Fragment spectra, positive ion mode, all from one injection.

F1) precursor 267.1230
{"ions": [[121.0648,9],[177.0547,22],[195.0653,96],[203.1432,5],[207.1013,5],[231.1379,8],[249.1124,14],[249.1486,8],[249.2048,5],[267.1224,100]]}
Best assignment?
Composition C14H19O5+; not identified further. Confidence 1.00. RT 360 s.
Fragment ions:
121.0648 C8H9O+ (loss of C6H10O4)
177.0547 C10H9O3+ (loss of C4H10O2)
195.0653 C10H11O4+ (loss of C4H8O)
207.1013 C12H15O3+ (loss of C2H4O2)
249.1124 C14H17O4+ (loss of H2O)
267.1224 precursor

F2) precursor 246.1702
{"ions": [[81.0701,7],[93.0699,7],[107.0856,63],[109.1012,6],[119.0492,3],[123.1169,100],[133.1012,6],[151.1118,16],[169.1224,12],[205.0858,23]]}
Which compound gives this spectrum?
C12H24NO4+; most likely C12H20O4 as [M+NH4]+. No structure assigned. Confidence 0.91. RT 360 s.
Fragment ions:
81.0701 C6H9+ (loss of C6H15NO4)
93.0699 C7H9+ (loss of C5H15NO4)
107.0856 C8H11+ (loss of C4H13NO4)
109.1012 C8H13+ (loss of C4H11NO4)
123.1169 C9H15+ (loss of C3H9NO4)
133.1012 C10H13+ (loss of C2H11NO4)
151.1118 C10H15O+ (loss of C2H9NO3)
169.1224 C10H17O2+ (loss of C2H7NO2)

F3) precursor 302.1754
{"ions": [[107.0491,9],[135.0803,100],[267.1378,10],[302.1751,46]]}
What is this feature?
Composition C18H24NO3+; not identified further. Confidence 1.00. RT 361 s.
Fragment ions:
107.0491 C7H7O+ (loss of C11H17NO2)
135.0803 C9H11O+ (loss of C9H13NO2)
267.1378 C18H19O2+ (loss of H2O + NH3)
302.1751 precursor

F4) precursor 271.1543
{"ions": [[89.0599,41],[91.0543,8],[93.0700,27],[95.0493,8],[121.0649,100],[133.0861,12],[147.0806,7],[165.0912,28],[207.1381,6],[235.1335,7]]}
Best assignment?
Composition C14H23O5+; not identified further. Confidence 1.00. RT 372 s.
Fragment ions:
89.0599 C4H9O2+ (loss of C10H14O3)
91.0543 C7H7+ (loss of C7H16O5)
93.0700 C7H9+ (loss of C7H14O5)
95.0493 C6H7O+ (loss of C8H16O4)
121.0649 C8H9O+ (loss of C6H14O4)
133.0861 C6H13O3+ (loss of C8H10O2)
147.0806 C10H11O+ (loss of C4H12O4)
165.0912 C10H13O2+ (loss of C4H10O3)
207.1381 C13H19O2+ (loss of CH2O2 + H2O)
235.1335 C14H19O3+ (loss of 2 H2O)

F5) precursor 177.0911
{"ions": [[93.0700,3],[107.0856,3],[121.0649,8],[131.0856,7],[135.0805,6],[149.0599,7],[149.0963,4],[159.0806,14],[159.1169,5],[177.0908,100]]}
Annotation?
Composition C11H13O2+; not identified further. Confidence 1.00. RT 373 s.
Fragment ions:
93.0700 C7H9+ (loss of C4H4O2)
107.0856 C8H11+ (loss of C3H2O2)
121.0649 C8H9O+ (loss of C3H4O)
131.0856 C10H11+ (loss of CH2O2)
135.0805 C9H11O+ (loss of C2H2O)
149.0599 C9H9O2+ (loss of C2H4)
149.0963 C10H13O+ (loss of CO)
159.0806 C11H11O+ (loss of H2O)
177.0908 precursor

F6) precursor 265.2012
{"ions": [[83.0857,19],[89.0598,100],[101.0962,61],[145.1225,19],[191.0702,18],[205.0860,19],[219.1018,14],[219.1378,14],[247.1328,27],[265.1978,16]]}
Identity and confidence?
C13H29O5+; most likely C13H28O5 as [M+H]+. No structure assigned. Confidence 0.97. RT 375 s.
Fragment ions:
83.0857 C6H11+ (loss of C7H18O5)
89.0598 C4H9O2+ (loss of C9H20O3)
101.0962 C6H13O+ (loss of C7H16O4)
145.1225 C8H17O2+ (loss of C5H12O3)

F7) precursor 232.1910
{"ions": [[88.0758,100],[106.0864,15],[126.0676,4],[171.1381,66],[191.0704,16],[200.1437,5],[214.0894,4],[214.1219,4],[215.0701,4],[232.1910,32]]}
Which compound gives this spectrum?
C12H26NO3+; most likely C12H25NO3 as [M+H]+. No structure assigned. Confidence 0.95. RT 377 s.
Ranked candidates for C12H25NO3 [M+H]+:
N,N-bis(2-hydroxyethyl)octanamide, CCCCCCCC(=O)N(CCO)CCO 41%
2-(2-hydroxyethylamino)ethyl octanoate, CCCCCCCC(=O)OCCNCCO 20%
none of these 39%
Fragment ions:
88.0758 C4H10NO+ (loss of C8H16O2)
106.0864 C4H12NO2+ (loss of C8H14O)
171.1381 C10H19O2+ (loss of C2H7NO)
232.1910 precursor

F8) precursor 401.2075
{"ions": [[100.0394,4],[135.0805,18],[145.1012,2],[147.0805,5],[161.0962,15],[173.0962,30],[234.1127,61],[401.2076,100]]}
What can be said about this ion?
C22H29N2O5+; most likely C22H28N2O5 as [M+H]+. No structure assigned. Confidence 0.88. RT 377 s.
Ranked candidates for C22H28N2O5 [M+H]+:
CC(Cc1ccc(OCC2CNC(=O)O2)cc1)NCC(O)COc1ccccc1 (in silico) 20%
none of these 80%
Fragment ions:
100.0394 C4H6NO2+
135.0805 C9H11O+
147.0805 C10H11O+
161.0962 C11H13O+
173.0962 C12H13O+
234.1127 C13H16NO3+ (loss of C9H13NO2)
401.2076 precursor

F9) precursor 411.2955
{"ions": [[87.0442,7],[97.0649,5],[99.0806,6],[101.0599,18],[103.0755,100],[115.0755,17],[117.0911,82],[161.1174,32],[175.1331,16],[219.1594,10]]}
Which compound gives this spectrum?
C20H43O8+; most likely C20H42O8 as [M+H]+. No structure assigned. Confidence 0.96. RT 377 s.
Ranked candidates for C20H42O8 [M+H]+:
CC(O)COC(C)COC(C)COC(C)COC(C)COC(C)COCCO (in silico) 6%
CC(CO)OCC(C)OCC(C)OCC(C)OCC(C)OCC(C)OCCO (in silico) 5%
CCOCC(O)COC(C)COC(C)COC(C)COC(C)COC(C)CO 3%
none of these 86%
Fragment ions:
87.0442 C4H7O2+
97.0649 C6H9O+
99.0806 C6H11O+
101.0599 C5H9O2+
103.0755 C5H11O2+
115.0755 C6H11O2+
117.0911 C6H13O2+
161.1174 C8H17O3+
175.1331 C9H19O3+
219.1594 C11H23O4+ (loss of C9H20O4)

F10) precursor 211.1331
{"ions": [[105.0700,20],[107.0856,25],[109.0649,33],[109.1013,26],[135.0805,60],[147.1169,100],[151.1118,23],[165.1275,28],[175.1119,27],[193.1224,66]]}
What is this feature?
C12H19O3+; most likely C12H18O3 as [M+H]+. No structure assigned. Confidence 0.79. RT 383 s.
Fragment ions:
105.0700 C8H9+ (loss of C4H10O3)
107.0856 C8H11+ (loss of C4H8O3)
109.0649 C7H9O+ (loss of C5H10O2)
109.1013 C8H13+ (loss of C4H6O3)
135.0805 C9H11O+ (loss of C3H8O2)
147.1169 C11H15+ (loss of CH2O2 + H2O)
151.1118 C10H15O+ (loss of C2H4O2)
165.1275 C11H17O+ (loss of CH2O2)
175.1119 C12H15O+ (loss of 2 H2O)
193.1224 C12H17O2+ (loss of H2O)

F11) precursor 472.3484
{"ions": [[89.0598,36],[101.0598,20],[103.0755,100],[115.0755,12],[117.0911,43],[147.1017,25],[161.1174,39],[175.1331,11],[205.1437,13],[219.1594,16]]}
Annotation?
C22H50NO9+; most likely C22H46O9 as [M+NH4]+. No structure assigned. Confidence 0.94. RT 383 s.
Fragment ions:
89.0598 C4H9O2+
101.0598 C5H9O2+
103.0755 C5H11O2+
115.0755 C6H11O2+
117.0911 C6H13O2+
147.1017 C7H15O3+
161.1174 C8H17O3+
175.1331 C9H19O3+
205.1437 C10H21O4+
219.1594 C11H23O4+

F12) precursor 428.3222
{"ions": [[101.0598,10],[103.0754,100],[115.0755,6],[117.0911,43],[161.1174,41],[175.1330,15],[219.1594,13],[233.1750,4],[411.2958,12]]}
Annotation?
C20H46NO8+; most likely C20H42O8 as [M+NH4]+. No structure assigned. Confidence 0.99. RT 384 s.
Fragment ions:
101.0598 C5H9O2+
103.0754 C5H11O2+
115.0755 C6H11O2+
117.0911 C6H13O2+
161.1174 C8H17O3+
175.1330 C9H19O3+
219.1594 C11H23O4+
233.1750 C12H25O4+ (loss of C8H21NO4)
411.2958 C20H43O8+ (loss of NH3)

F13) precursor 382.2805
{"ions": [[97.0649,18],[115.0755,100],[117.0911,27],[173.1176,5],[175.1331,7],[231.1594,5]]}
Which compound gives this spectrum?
C18H40NO7+; most likely C18H36O7 as [M+NH4]+. No structure assigned. Confidence 0.99. RT 385 s.
Ranked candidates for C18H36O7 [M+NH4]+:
CC(O)COC(C)COC(C)COC(C)COC(C)COCC1CO1 (in silico) 7%
CC(O)COC(C)COCC(C)OCC(C)OCC1COC(C)(C)O1 4%
CC(=O)COCC(C)OCC(C)OCC(C)OCC(C)OCC(C)O (in silico) 3%
none of these 86%
Fragment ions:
97.0649 C6H9O+
115.0755 C6H11O2+
117.0911 C6H13O2+
173.1176 C9H17O3+
175.1331 C9H19O3+

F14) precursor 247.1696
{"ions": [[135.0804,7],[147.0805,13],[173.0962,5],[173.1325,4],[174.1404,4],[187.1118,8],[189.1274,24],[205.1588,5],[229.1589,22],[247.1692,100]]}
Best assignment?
C16H23O2+; most likely C16H22O2 as [M+H]+. No structure assigned. Confidence 0.71. RT 387 s.
Ranked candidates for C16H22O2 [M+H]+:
CC(=O)C=C(C)C=CC1C(C)=CC(=O)CC1(C)C 6%
10-butyl-2-methyltricyclo[6.3.0.01,5]undec-10-ene-3,7-dione, CCCCC1=CC23C(CC(=O)C2C)CC(=O)C3C1 5%
none of these 89%
Fragment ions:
135.0804 C9H11O+ (loss of C7H12O)
147.0805 C10H11O+ (loss of C6H12O)
173.0962 C12H13O+ (loss of C4H10O)
173.1325 C13H17+ (loss of C3H6O2)
174.1404 C13H18+•
187.1118 C13H15O+ (loss of C3H8O)
189.1274 C13H17O+ (loss of C3H6O)
205.1588 C14H21O+ (loss of C2H2O)
229.1589 C16H21O+ (loss of H2O)
247.1692 precursor

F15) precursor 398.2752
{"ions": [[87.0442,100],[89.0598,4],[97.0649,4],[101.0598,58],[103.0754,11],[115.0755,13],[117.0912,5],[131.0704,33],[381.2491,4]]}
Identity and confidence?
C18H40NO8+; most likely C18H36O8 as [M+NH4]+. No structure assigned. Confidence 0.97. RT 387 s.
Fragment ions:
87.0442 C4H7O2+
101.0598 C5H9O2+
103.0754 C5H11O2+
115.0755 C6H11O2+
117.0912 C6H13O2+
131.0704 C6H11O3+
381.2491 C18H37O8+ (loss of NH3)

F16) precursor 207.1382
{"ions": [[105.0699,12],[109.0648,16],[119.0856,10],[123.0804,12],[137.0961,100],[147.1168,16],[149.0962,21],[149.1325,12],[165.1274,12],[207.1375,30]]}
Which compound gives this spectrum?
Composition C13H19O2+; not identified further. Confidence 0.99. RT 390 s.
Fragment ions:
105.0699 C8H9+ (loss of C5H10O2)
109.0648 C7H9O+ (loss of C6H10O)
119.0856 C9H11+ (loss of C4H8O2)
123.0804 C8H11O+ (loss of C5H8O)
137.0961 C9H13O+ (loss of C4H6O)
147.1168 C11H15+ (loss of C2H4O2)
149.0962 C10H13O+ (loss of C3H6O)
149.1325 C11H17+ (loss of C2H2O2)
165.1274 C11H17O+ (loss of C2H2O)
207.1375 precursor

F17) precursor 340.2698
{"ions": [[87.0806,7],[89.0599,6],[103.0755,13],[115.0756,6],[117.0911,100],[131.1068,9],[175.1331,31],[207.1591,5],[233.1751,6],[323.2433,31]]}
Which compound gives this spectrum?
C16H38NO6+; most likely C16H34O6 as [M+NH4]+. No structure assigned. Confidence 0.95. RT 390 s.
Ranked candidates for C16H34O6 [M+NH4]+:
COCC(C)OCC(C)OCC(C)OCC(C)OCC(C)O 17%
COCCCOCCCOCCCOCCCOCCCO (in silico) 14%
COC(C)COC(C)COC(C)COC(C)COC(C)CO 12%
none of these 57%
Fragment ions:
87.0806 C5H11O+
89.0599 C4H9O2+
103.0755 C5H11O2+
115.0756 C6H11O2+
117.0911 C6H13O2+
131.1068 C7H15O2+
175.1331 C9H19O3+ (loss of C7H19NO3)
207.1591 C10H23O4+ (loss of C6H15NO2)
323.2433 C16H35O6+ (loss of NH3)

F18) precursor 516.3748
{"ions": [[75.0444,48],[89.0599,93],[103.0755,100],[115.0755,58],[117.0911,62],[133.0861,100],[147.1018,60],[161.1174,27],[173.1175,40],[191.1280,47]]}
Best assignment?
C24H54NO10+; most likely C24H50O10 as [M+NH4]+. No structure assigned. Confidence 0.96. RT 394 s.
Fragment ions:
75.0444 C3H7O2+
89.0599 C4H9O2+
103.0755 C5H11O2+
115.0755 C6H11O2+
117.0911 C6H13O2+
133.0861 C6H13O3+
147.1018 C7H15O3+
161.1174 C8H17O3+
173.1175 C9H17O3+
191.1280 C9H19O4+

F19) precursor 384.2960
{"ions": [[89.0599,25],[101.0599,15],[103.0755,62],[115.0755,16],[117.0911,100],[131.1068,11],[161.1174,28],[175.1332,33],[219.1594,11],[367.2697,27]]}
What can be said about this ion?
C18H42NO7+; most likely C18H38O7 as [M+NH4]+. No structure assigned. Confidence 0.97. RT 396 s.
Fragment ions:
89.0599 C4H9O2+
101.0599 C5H9O2+
103.0755 C5H11O2+
115.0755 C6H11O2+
117.0911 C6H13O2+
131.1068 C7H15O2+
161.1174 C8H17O3+
175.1332 C9H19O3+
367.2697 C18H39O7+ (loss of NH3)

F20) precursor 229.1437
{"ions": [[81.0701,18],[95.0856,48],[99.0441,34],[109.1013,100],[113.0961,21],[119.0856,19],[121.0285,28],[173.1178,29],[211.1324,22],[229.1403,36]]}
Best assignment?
C12H21O4+; most likely C12H20O4 as [M+H]+. No structure assigned. Confidence 1.00. RT 399 s.
Fragment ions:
81.0701 C6H9+ (loss of C6H12O4)
95.0856 C7H11+ (loss of C5H10O4)
99.0441 C5H7O2+ (loss of C7H14O2)
109.1013 C8H13+ (loss of C4H8O4)
113.0961 C7H13O+ (loss of C5H8O3)
119.0856 C9H11+ (loss of C3H10O4)
121.0285 C7H5O2+ (loss of C5H16O2)
173.1178 C9H17O3+ (loss of C3H4O)
211.1324 C12H19O3+ (loss of H2O)

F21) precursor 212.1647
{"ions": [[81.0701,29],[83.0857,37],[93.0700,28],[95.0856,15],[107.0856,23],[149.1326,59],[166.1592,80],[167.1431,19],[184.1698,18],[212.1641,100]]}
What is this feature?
Composition C12H22NO2+; not identified further. Confidence 1.00. RT 399 s.
Fragment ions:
81.0701 C6H9+ (loss of C6H13NO2)
83.0857 C6H11+ (loss of C6H11NO2)
93.0700 C7H9+ (loss of C5H13NO2)
95.0856 C7H11+ (loss of C5H11NO2)
107.0856 C8H11+ (loss of C4H11NO2)
149.1326 C11H17+ (loss of CH5NO2)
166.1592 C11H20N+ (loss of CH2O2)
167.1431 C11H19O+ (loss of CH3NO)
184.1698 C11H22NO+ (loss of CO)
212.1641 precursor

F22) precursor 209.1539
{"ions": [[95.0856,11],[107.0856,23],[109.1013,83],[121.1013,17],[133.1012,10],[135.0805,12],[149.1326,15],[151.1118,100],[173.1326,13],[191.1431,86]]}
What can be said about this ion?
Composition C13H21O2+; not identified further. Confidence 1.00. RT 402 s.
Fragment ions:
95.0856 C7H11+ (loss of C6H10O2)
107.0856 C8H11+ (loss of C5H10O2)
109.1013 C8H13+ (loss of C5H8O2)
121.1013 C9H13+ (loss of C4H8O2)
133.1012 C10H13+ (loss of C3H8O2)
135.0805 C9H11O+ (loss of C4H10O)
149.1326 C11H17+ (loss of C2H4O2)
151.1118 C10H15O+ (loss of C3H6O)
173.1326 C13H17+ (loss of 2 H2O)
191.1431 C13H19O+ (loss of H2O)

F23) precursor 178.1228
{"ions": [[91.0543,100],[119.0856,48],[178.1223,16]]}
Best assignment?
Composition C11H16NO+; not identified further. Class: Benzene and substituted derivatives. Confidence 0.99. RT 404 s.
Fragment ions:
91.0543 C7H7+ (loss of C4H9NO)
119.0856 C9H11+ (loss of C2H5NO)
178.1223 precursor

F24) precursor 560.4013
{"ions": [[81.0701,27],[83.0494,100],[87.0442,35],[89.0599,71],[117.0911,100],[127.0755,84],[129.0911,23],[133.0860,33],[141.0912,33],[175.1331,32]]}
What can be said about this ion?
C26H58NO11+; most likely C26H54O11 as [M+NH4]+. No structure assigned. Confidence 0.94. RT 405 s.
Fragment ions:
81.0701 C6H9+
83.0494 C5H7O+
87.0442 C4H7O2+
89.0599 C4H9O2+
117.0911 C6H13O2+
127.0755 C7H11O2+
129.0911 C7H13O2+
133.0860 C6H13O3+
141.0912 C8H13O2+
175.1331 C9H19O3+

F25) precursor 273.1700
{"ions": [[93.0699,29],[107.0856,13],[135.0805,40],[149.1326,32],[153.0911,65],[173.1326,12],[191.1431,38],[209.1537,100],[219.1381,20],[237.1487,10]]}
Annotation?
C14H25O5+; most likely C14H24O5 as [M+H]+. No structure assigned. Confidence 0.85. RT 405 s.
Fragment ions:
93.0699 C7H9+ (loss of C7H16O5)
107.0856 C8H11+ (loss of C6H14O5)
135.0805 C9H11O+ (loss of C5H14O4)
149.1326 C11H17+ (loss of C3H8O5)
153.0911 C9H13O2+ (loss of C5H12O3)
173.1326 C13H17+ (loss of CH8O5)
191.1431 C13H19O+ (loss of CH6O4)
209.1537 C13H21O2+ (loss of CH2O2 + H2O)
219.1381 C14H19O2+ (loss of 3 H2O)
237.1487 C14H21O3+ (loss of 2 H2O)

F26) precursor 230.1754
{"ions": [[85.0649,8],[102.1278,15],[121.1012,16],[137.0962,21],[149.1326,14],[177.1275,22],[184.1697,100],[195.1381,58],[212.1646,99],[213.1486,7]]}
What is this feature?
Composition C12H24NO3+; not identified further. Confidence 1.00. RT 406 s.
Fragment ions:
85.0649 C5H9O+ (loss of C7H15NO2)
102.1278 C6H16N+ (loss of C6H8O3)
121.1012 C9H13+ (loss of C3H11NO3)
137.0962 C9H13O+ (loss of C3H11NO2)
149.1326 C11H17+ (loss of CH7NO3)
177.1275 C12H17O+ (loss of 2 H2O + NH3)
184.1697 C11H22NO+ (loss of CH2O2)
195.1381 C12H19O2+ (loss of H2O + NH3)
212.1646 C12H22NO2+ (loss of H2O)
213.1486 C12H21O3+ (loss of NH3)

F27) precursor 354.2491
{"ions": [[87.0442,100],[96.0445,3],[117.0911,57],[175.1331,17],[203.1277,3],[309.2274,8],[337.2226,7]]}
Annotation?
C16H36NO7+; most likely C16H32O7 as [M+NH4]+. No structure assigned. Confidence 0.99. RT 408 s.
Ranked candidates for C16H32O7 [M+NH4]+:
CC(O)COC(C)COC(C)COC(C)COC(C)COC=O (in silico) 8%
O=COCCCOCCCOCCCOCCCOCCCO (in silico) 6%
none of these 86%
Fragment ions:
87.0442 C4H7O2+
117.0911 C6H13O2+
175.1331 C9H19O3+ (loss of C7H17NO4)
309.2274 C15H33O6+ (loss of CH3NO)
337.2226 C16H33O7+ (loss of NH3)

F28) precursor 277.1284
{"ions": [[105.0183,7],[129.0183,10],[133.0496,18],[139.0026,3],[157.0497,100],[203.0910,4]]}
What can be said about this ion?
[M+H]+ of Triethyl citrate (C12H20O7); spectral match. CCOC(=O)CC(O)(CC(=O)OCC)C(=O)OCC. RT 410 s.
Fragment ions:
105.0183 C3H5O4+ (loss of C9H16O3)
129.0183 C5H5O4+ (loss of C7H16O3)
133.0496 C5H9O4+ (loss of C7H12O3)
157.0497 C7H9O4+ (loss of C5H12O3)
203.0910 C9H15O5+ (loss of C3H6O2)

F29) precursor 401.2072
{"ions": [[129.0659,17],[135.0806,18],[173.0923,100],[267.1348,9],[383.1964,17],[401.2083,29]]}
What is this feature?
C22H29N2O5+; most likely C22H28N2O5 as [M+H]+. No structure assigned. Confidence 0.99. RT 411 s.
Fragment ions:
129.0659 C5H9N2O2+
135.0806 C9H11O+
173.0923 C7H13N2O3+
267.1348 C13H19N2O4+ (loss of C9H10O)
383.1964 C22H27N2O4+ (loss of H2O)
401.2083 precursor

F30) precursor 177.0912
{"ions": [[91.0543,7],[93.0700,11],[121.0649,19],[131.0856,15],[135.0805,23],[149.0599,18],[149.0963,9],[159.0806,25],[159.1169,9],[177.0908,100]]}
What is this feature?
Composition C11H13O2+; not identified further. Confidence 1.00. RT 413 s.
Fragment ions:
91.0543 C7H7+ (loss of C4H6O2)
93.0700 C7H9+ (loss of C4H4O2)
121.0649 C8H9O+ (loss of C3H4O)
131.0856 C10H11+ (loss of CH2O2)
135.0805 C9H11O+ (loss of C2H2O)
149.0599 C9H9O2+ (loss of C2H4)
149.0963 C10H13O+ (loss of CO)
159.0806 C11H11O+ (loss of H2O)
177.0908 precursor

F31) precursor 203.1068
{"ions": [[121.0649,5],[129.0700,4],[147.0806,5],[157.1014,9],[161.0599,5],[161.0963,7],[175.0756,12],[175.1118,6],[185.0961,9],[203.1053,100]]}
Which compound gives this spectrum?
Composition C13H15O2+; not identified further. Confidence 0.98. RT 414 s.
Fragment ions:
121.0649 C8H9O+ (loss of C5H6O)
129.0700 C10H9+ (loss of C3H6O2)
147.0806 C10H11O+ (loss of C3H4O)
157.1014 C12H13+ (loss of CH2O2)
161.0599 C10H9O2+ (loss of C3H6)
161.0963 C11H13O+ (loss of C2H2O)
175.0756 C11H11O2+ (loss of C2H4)
175.1118 C12H15O+ (loss of CO)
185.0961 C13H13O+ (loss of H2O)
203.1053 precursor

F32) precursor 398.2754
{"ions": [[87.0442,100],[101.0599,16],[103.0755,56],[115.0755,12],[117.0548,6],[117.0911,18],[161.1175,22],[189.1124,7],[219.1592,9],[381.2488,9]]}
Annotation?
C18H40NO8+; most likely C18H36O8 as [M+NH4]+. No structure assigned. Confidence 0.98. RT 416 s.
Fragment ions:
87.0442 C4H7O2+
101.0599 C5H9O2+
103.0755 C5H11O2+
115.0755 C6H11O2+
117.0548 C5H9O3+
117.0911 C6H13O2+
161.1175 C8H17O3+
189.1124 C9H17O4+
219.1592 C11H23O4+ (loss of C7H17NO4)
381.2488 C18H37O8+ (loss of NH3)

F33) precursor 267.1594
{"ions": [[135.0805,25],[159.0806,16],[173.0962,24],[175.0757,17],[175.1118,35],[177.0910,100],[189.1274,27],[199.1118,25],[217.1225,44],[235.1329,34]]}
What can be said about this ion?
Composition C15H23O4+; not identified further. Confidence 1.00. RT 416 s.
Fragment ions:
135.0805 C9H11O+ (loss of C6H12O3)
173.0962 C12H13O+ (loss of C3H10O3)
175.1118 C12H15O+ (loss of C3H8O3)
177.0910 C11H13O2+ (loss of C4H10O2)
189.1274 C13H17O+ (loss of C2H6O3)
199.1118 C14H15O+ (loss of CH8O3)
217.1225 C14H17O2+ (loss of CH6O2)
235.1329 C14H19O3+ (loss of CH4O)

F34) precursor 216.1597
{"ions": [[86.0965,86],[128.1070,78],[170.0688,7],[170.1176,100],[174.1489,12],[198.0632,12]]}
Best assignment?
Best structure, with high confidence: Ethyl 3-(N-butylacetamido)propionate, CCCCN(CCC(=O)OCC)C(C)=O (C11H21NO3, [M+H]+). Class: Carboxylic acids and derivatives. Confidence 0.96. RT 416 s.
Ranked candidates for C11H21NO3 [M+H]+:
Ethyl 3-(N-butylacetamido)propionate, CCCCN(CCC(=O)OCC)C(C)=O 96%
none of these 4%
Fragment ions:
86.0965 C5H12N+ (loss of C6H10O3)
128.1070 C7H14NO+ (*CN(CCCC)C(C)=O)
170.1176 C9H16NO2+ (loss of C2H6O)
174.1489 C9H20NO2+ (loss of C2H2O)

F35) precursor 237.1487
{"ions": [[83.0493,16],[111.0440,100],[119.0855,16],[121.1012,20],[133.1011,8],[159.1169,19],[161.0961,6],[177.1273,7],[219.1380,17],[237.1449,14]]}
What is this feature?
C14H21O3+; most likely C14H20O3 as [M+H]+. No structure assigned. Confidence 0.89. RT 418 s.
Fragment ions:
83.0493 C5H7O+ (loss of C9H14O2)
111.0440 C6H7O2+ (loss of C8H14O)
119.0855 C9H11+ (loss of C5H10O3)
121.1012 C9H13+ (loss of C5H8O3)
133.1011 C10H13+ (loss of C4H8O3)
159.1169 C12H15+ (loss of C2H6O3)
161.0961 C11H13O+ (loss of C3H8O2)
177.1273 C12H17O+ (loss of C2H4O2)
219.1380 C14H19O2+ (loss of H2O)

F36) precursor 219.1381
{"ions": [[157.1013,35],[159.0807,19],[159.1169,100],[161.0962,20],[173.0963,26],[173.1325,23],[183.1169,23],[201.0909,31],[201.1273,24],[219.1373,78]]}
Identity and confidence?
Composition C14H19O2+; not identified further. Confidence 1.00. RT 419 s.
Fragment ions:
157.1013 C12H13+ (loss of C2H6O2)
159.0807 C11H11O+ (loss of C3H8O)
159.1169 C12H15+ (loss of C2H4O2)
161.0962 C11H13O+ (loss of C3H6O)
173.0963 C12H13O+ (loss of C2H6O)
173.1325 C13H17+ (loss of CH2O2)
183.1169 C14H15+ (loss of 2 H2O)
201.1273 C14H17O+ (loss of H2O)
219.1373 precursor

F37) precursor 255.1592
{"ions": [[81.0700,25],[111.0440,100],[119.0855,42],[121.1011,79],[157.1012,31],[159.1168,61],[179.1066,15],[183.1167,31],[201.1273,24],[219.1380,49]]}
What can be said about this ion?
C14H23O4+; most likely C14H22O4 as [M+H]+. No structure assigned. Confidence 0.97. RT 420 s.
Fragment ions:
81.0700 C6H9+ (loss of C8H14O4)
111.0440 C6H7O2+ (loss of C8H16O2)
119.0855 C9H11+ (loss of C5H12O4)
121.1011 C9H13+ (loss of C5H10O4)
157.1012 C12H13+ (loss of C2H10O4)
159.1168 C12H15+ (loss of C2H8O4)
179.1066 C11H15O2+ (loss of C3H8O2)
183.1167 C14H15+ (loss of H8O4)
201.1273 C14H17O+ (loss of 3 H2O)
219.1380 C14H19O2+ (loss of 2 H2O)

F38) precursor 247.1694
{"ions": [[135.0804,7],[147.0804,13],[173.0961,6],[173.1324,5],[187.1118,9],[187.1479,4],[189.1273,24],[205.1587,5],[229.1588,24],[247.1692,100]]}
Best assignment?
Composition C16H23O2+; not identified further. Confidence 1.00. RT 421 s.
Fragment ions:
135.0804 C9H11O+ (loss of C7H12O)
147.0804 C10H11O+ (loss of C6H12O)
173.0961 C12H13O+ (loss of C4H10O)
173.1324 C13H17+ (loss of C3H6O2)
187.1118 C13H15O+ (loss of C3H8O)
187.1479 C14H19+ (loss of C2H4O2)
189.1273 C13H17O+ (loss of C3H6O)
205.1587 C14H21O+ (loss of C2H2O)
229.1588 C16H21O+ (loss of H2O)
247.1692 precursor

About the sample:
Source given for the study: environmental samples
MS platform: Q Exactive
Sample: material: aerosol filter extract
Dataset: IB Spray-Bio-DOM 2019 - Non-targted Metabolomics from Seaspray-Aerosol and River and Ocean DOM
